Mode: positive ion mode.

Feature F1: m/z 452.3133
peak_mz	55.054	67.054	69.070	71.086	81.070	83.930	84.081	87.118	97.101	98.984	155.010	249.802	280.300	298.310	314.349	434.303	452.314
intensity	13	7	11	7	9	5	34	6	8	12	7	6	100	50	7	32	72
annotation	C4H7+	C5H7+	C5H9+	C5H11+	C6H9+	-	C5H10N+	C6H15+	C7H13+	H4O4P+	C3H8O5P+	-	C19H38N+	C19H40NO+	-	C22H45NO5P+ (loss of H2O)	precursor
Assignment: Lipid LPE O-17:1 (C22H46NO6P, [M+H]+); chains and positions are not fixed. RT 492 s.

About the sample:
Source: Mus musculus
Instrument: Q Exactive
Title: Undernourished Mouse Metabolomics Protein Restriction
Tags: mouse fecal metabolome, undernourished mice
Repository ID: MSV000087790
